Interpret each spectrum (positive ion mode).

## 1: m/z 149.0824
# Major [> 10 %]
67.0295 [C3H3N2+], 105.0700, 91.0543
# Minor [≤ 10 %]
108.0685, 149.0822 [C7H9N4+ precursor], 107.0604 [C6H7N2+], 93.0701, 109.0764 [C6H9N2+], 122.0713 [C6H8N3+], 106.0734, 66.0343, 107.0856
Interpretation: The ion is C7H9N4+. (p = 1.00). Retention 402 s.
Ranked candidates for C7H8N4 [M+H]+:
  (2,6-dimethylpyrimidin-4-yl)cyanamide, Cc1cc(NC#N)nc(C)n1, p=44%
  (4,6-Dimethylpyrimidin-2-yl)cyanamide, Cc1cc(C)nc(NC#N)n1, p=12%
  5,7-dimethyl-[1,2,4]triazolo[1,5-a]pyrimidine, Cc1cc(C)n2ncnc2n1, p=9%
  not listed, p=35%

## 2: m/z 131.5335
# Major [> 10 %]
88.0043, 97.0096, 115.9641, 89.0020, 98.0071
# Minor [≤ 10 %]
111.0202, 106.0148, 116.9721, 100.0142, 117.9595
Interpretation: Unknown. Retention 400 s.

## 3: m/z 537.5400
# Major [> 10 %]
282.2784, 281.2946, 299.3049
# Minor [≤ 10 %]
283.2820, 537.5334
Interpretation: Unassigned. Retention 418 s.

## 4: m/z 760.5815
# Major [> 10 %]
184.0734 [C5H15NO4P+], 86.0965 [C5H12N+], 59.0497 [C3H7O+]
# Minor [≤ 10 %]
124.9998 [C2H6O4P+]
Interpretation: [M+H]+ of PC 34:1, C42H82NO8P (rule-based lipid annotation). Only the total of carbons and double bonds is known. Retention 403 s.

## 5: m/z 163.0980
# Major [> 10 %]
122.0713 [C6H8N3+], 163.0980 [C8H11N4+ precursor], 54.0344 [C3H4N+], 81.0449 [C4H5N2+], 136.0868 [C7H10N3+], 82.0527, 123.0795 [C6H9N3+•], 140.0816, 107.0857, 121.1014, 81.0700 [C6H9+], 121.0640 [C6H7N3+•]
# Minor [≤ 10 %]
97.0762 [C5H9N2+], 95.0855, 93.0698, 95.0604 [C5H7N2+], 80.0371, 79.0543, 120.0557, 121.0761
Interpretation: The ion is C8H11N4+. (p = 1.00). Retention 397 s.

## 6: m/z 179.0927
# Major [> 10 %]
137.0822 [C6H9N4+], 119.0492, 58.0656 [C3H8N+], 91.0543, 81.0701 [C6H9+], 95.0604 [C5H7N2+], 179.0930 [C8H11N4O+ precursor], 109.1010, 120.0527, 123.1167, 95.0853
# Minor [≤ 10 %]
110.0716 [C5H8N3+], 161.0821
Interpretation: The ion is C8H11N4O+. (p = 0.99). Retention 401 s.

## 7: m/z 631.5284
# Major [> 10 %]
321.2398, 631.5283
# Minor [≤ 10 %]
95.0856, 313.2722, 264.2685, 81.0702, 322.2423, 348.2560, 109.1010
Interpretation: No confident match or formula. Retention 400 s.

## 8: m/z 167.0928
# Major [> 10 %]
125.0822 [C5H9N4+], 124.0870 [C6H10N3+], 167.0919 [C7H11N4O+ precursor]
# Minor [≤ 10 %]
83.0606 [C4H7N2+], 150.1025, 125.9723, 123.0747, 59.0608
Interpretation: C7H11N4O+; most likely C7H10N4O as [M+H]+. No structure assigned. Class: Organonitrogen compounds. (p = 0.93). Retention 412 s.
Ranked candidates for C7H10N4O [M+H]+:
  CC(=O)Nc1nc(C)nc(C)n1 (in silico), p=6%
  CC(=O)Nc1nnc(C)c(C)n1 (in silico), p=5%
  N-[6-(methylamino)pyrimidin-4-yl]acetamide, CNc1cc(NC(C)=O)ncn1, p=4%
  not listed, p=85%

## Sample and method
Species: Homo sapiens
MS platform: Q Exactive
Sample: extract: ethanol-water (9:1); material: feces; method: C18 positive ESI, Q Exactive; clinical group: healthy
Data set: Amerindians UrbanizationGradient
